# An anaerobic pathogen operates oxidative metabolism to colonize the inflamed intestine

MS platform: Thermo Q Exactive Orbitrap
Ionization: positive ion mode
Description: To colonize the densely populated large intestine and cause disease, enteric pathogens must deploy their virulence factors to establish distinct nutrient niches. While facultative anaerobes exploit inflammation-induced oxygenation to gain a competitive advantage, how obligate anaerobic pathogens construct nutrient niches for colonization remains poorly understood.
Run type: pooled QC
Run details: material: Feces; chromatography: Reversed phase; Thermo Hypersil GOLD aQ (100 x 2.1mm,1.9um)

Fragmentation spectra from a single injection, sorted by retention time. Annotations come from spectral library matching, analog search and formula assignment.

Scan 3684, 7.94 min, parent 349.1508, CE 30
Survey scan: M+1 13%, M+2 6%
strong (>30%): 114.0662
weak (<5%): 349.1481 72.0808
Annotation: Formula C16H20N4O5 ([M+H]+), rings plus double bonds: 9. No structure assigned.

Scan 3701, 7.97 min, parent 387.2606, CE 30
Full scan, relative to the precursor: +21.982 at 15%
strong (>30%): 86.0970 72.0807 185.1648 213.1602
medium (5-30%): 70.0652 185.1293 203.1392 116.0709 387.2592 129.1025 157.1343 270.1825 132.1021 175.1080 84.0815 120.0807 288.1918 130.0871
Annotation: C18H35N4O5+; most likely C18H34N4O5 as [M+H]+. No structure assigned. Likely class: Polypeptides.

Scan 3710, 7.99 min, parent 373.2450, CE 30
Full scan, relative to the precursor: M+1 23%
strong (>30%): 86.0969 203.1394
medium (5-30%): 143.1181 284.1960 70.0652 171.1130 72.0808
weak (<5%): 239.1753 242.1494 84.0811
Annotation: C17H33N4O5+; most likely C17H32N4O5 as [M+H]+. No structure assigned.

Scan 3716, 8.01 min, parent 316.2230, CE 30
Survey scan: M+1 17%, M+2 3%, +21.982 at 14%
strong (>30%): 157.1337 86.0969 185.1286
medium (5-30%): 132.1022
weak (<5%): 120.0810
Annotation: C15H30N3O4+; most likely C15H29N3O4 as [M+H]+. No structure assigned.
Possible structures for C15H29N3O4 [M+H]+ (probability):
- Ala-Ile-Ile, CCC(C)C(NC(=O)C(NC(=O)C(C)N)C(C)CC)C(=O)O 0.08
- Ala-Ile-Leu, CCC(C)C(NC(=O)C(C)N)C(=O)NC(CC(C)C)C(=O)O 0.06
- Ala-Leu-Ile, CCC(C)C(NC(=O)C(CC(C)C)NC(=O)C(C)N)C(=O)O 0.05
- Ala-Leu-Leu, CC(C)CC(NC(=O)C(CC(C)C)NC(=O)C(C)N)C(=O)O 0.03
- not listed 0.78

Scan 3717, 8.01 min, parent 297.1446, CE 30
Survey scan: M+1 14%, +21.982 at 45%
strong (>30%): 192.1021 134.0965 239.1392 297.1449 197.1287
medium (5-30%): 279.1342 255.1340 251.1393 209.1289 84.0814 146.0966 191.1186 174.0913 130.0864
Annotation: The ion is C14H21N2O5+. Likely class: Carboxylic acids and derivatives.

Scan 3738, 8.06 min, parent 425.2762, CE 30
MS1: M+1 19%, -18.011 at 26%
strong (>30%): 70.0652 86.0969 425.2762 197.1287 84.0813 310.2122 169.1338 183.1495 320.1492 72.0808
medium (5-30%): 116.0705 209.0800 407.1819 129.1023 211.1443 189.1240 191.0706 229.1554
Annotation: C21H37N4O5+; most likely C21H36N4O5 as [M+H]+. No structure assigned. Likely class: Polypeptides.
Possible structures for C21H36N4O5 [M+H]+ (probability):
- CCC(C)C(NC(=O)C1CCCN1C(=O)C(N)C(C)C)C(=O)N1CCCC1C(=O)O (in silico) 0.12
- not listed 0.88

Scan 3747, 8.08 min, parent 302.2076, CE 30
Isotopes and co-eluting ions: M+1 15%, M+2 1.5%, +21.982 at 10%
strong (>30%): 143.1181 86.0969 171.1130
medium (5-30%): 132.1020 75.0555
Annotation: C14H28N3O4+; most likely C14H27N3O4 as [M+H]+. No structure assigned.
Possible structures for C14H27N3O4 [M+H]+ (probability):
- Gly-Ile-Ile, CCC(C)C(NC(=O)C(NC(=O)CN)C(C)CC)C(=O)O 0.17
- Gly-Leu-Ile, CCC(C)C(NC(=O)C(CC(C)C)NC(=O)CN)C(=O)O 0.05
- Gly-Ile-Leu, CCC(C)C(NC(=O)CN)C(=O)NC(CC(C)C)C(=O)O 0.04
- not listed 0.74

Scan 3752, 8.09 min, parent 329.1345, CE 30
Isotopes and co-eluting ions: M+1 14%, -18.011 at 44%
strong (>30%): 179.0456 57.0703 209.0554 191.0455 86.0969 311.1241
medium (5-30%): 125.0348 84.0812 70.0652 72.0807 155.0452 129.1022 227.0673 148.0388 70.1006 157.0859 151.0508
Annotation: C14H21N2O7+; most likely C14H20N2O7 as [M+H]+. No structure assigned.

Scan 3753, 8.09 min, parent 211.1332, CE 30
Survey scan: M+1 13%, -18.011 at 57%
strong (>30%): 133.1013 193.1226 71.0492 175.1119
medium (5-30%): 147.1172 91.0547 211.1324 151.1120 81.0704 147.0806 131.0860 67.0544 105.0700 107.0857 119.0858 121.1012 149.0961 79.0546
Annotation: The ion is C12H19O3+.

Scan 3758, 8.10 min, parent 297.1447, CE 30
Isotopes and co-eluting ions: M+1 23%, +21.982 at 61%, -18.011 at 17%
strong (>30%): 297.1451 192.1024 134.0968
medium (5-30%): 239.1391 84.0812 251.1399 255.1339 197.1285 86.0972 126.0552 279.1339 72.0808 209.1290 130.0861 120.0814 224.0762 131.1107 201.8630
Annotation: The ion is C14H21N2O5+. Likely class: Carboxylic acids and derivatives.

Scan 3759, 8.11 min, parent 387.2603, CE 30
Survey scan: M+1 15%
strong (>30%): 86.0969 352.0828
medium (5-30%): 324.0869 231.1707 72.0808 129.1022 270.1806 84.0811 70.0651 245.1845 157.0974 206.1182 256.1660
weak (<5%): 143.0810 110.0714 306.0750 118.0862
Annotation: C18H35N4O5+; most likely C18H34N4O5 as [M+H]+. No structure assigned.

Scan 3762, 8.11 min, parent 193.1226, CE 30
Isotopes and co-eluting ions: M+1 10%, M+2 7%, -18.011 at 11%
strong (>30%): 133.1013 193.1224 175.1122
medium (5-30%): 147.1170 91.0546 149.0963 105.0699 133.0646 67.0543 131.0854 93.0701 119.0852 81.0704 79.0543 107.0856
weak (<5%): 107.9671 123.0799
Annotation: The ion is C12H17O2+.

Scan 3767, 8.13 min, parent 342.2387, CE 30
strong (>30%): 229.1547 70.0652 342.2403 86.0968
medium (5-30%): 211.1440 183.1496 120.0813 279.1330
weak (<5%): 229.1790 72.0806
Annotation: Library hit: diprotin A; C17H31N3O4; [M+H]+; CCC(C)C(N)C(=O)N1CCCC1C(=O)NC(C(=O)O)C(C)CC. Isomers are not excluded. Belongs to Organic acids and derivatives > Carboxylic acids and derivatives.

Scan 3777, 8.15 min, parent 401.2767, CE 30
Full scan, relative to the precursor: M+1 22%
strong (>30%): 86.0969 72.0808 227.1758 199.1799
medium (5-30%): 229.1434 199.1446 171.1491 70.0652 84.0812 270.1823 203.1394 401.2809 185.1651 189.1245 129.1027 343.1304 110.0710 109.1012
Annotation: C19H37N4O5+; most likely C19H36N4O5 as [M+H]+. No structure assigned.

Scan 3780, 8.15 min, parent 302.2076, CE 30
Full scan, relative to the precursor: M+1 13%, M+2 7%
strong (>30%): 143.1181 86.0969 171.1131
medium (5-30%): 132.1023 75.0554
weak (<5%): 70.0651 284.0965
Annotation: C14H28N3O4+; most likely C14H27N3O4 as [M+H]+. No structure assigned.
Possible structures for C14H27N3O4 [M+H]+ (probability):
- Gly-Ile-Ile, CCC(C)C(NC(=O)C(NC(=O)CN)C(C)CC)C(=O)O 0.17
- Gly-Leu-Ile, CCC(C)C(NC(=O)C(CC(C)C)NC(=O)CN)C(=O)O 0.05
- Gly-Ile-Leu, CCC(C)C(NC(=O)CN)C(=O)NC(CC(C)C)C(=O)O 0.04
- not listed 0.74

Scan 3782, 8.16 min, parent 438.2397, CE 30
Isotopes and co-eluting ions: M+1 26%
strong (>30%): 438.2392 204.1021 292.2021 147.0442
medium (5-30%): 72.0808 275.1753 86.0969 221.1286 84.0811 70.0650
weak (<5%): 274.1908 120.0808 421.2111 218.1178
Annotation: Formula C25H31N3O4, ion [M+H]+. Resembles Dicoumaroyl Spermidine (N(CCCCNC(=O)C=Cc1ccc(O)cc1)CCCNC(=O)C=Cc1ccc(O)cc1) but not peak for peak; possibly an isomer.

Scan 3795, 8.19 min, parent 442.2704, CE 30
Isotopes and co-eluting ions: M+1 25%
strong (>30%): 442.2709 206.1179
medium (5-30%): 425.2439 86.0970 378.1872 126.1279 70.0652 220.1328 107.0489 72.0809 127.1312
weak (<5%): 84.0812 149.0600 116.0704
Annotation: The ion is C25H36N3O4+. Likely class: Phenols.
Possible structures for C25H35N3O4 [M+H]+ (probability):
- NCCCCN(CCCNC(=O)CCc1ccc(O)cc1)C(=O)CCc1ccc(O)cc1 (in silico) 0.04
- NCCCN(CCCCNC(=O)CCc1ccc(O)cc1)C(=O)CCc1ccc(O)cc1 (in silico) 0.04
- O=C(CCc1ccc(O)cc1)NCCCCNCCCNC(=O)CCc1ccc(O)cc1 (in silico) 0.03
- not listed 0.89

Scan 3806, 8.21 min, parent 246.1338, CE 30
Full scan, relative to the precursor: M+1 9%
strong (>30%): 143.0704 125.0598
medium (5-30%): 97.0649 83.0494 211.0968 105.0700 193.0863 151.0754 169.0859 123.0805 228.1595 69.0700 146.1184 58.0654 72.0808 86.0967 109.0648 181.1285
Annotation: C11H20NO5+; most likely C11H16O5 as [M+NH4]+. No structure assigned.

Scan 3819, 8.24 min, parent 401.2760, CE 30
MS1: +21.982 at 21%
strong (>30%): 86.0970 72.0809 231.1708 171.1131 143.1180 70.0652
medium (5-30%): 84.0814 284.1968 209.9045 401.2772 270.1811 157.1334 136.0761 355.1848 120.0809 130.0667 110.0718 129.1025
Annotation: C19H37N4O5+; most likely C19H36N4O5 as [M+H]+. No structure assigned.

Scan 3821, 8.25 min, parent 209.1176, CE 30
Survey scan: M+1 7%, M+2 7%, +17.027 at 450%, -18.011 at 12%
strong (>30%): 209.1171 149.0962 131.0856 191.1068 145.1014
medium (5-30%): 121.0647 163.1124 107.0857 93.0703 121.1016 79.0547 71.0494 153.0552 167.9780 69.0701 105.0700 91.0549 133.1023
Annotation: The ion is C12H17O3+.

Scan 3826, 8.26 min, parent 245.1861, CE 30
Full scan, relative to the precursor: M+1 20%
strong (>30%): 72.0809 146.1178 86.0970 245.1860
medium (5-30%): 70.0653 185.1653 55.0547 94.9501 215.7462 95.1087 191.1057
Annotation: C12H25N2O3+; most likely C12H24N2O3 as [M+H]+. No structure assigned.

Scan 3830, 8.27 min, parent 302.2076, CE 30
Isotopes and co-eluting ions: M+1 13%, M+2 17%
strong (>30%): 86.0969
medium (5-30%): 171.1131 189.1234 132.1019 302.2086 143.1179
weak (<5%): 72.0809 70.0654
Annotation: C14H28N3O4+; most likely C14H27N3O4 as [M+H]+. No structure assigned.

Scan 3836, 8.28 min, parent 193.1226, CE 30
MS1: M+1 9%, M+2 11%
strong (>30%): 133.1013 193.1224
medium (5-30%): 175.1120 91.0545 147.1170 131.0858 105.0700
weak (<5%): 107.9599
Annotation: The ion is C12H17O2+.
Possible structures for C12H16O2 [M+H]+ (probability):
- CC(=O)OC1CC2CC1C1CC=CC21 0.10
- C=C(C)C1C=CC2(C)OC(=O)CC2C1 0.06
- not listed 0.84

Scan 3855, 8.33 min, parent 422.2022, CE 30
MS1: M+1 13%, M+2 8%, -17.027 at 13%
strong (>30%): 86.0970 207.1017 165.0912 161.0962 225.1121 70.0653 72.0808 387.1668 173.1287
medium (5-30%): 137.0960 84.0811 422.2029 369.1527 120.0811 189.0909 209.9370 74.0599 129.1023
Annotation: The ion is C18H32NO10+.

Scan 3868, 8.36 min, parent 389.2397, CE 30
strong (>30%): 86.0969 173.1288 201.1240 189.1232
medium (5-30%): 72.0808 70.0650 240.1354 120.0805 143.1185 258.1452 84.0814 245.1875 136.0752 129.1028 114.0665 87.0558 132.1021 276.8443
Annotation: C17H33N4O6+; most likely C17H32N4O6 as [M+H]+. No structure assigned. Likely class: Polypeptides.

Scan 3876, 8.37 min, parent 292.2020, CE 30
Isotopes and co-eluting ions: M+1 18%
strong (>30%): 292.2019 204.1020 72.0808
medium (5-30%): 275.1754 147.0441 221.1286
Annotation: The ion is C16H26N3O2+.

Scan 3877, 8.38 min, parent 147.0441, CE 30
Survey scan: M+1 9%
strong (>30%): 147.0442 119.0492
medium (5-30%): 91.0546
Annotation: The ion is C9H7O2+. Possibly formed in the source.

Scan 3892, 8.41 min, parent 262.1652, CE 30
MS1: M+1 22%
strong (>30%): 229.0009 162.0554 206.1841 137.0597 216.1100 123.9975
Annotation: No annotation.

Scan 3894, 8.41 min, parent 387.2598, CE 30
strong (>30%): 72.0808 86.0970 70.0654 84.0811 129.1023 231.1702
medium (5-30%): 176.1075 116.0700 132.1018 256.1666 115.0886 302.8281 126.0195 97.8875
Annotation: C18H35N4O5+; most likely C18H34N4O5 as [M+H]+. No structure assigned. Likely class: Polypeptides.
Possible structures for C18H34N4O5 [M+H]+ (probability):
- CCC(C)C(NC(=O)C(NC(=O)C(NC(=O)CN)C(C)C)C(C)C)C(=O)O (in silico) 0.08
- CC(C)CC(NC(=O)C(NC(=O)C(NC(=O)CN)C(C)C)C(C)C)C(=O)O (in silico) 0.03
- not listed 0.89
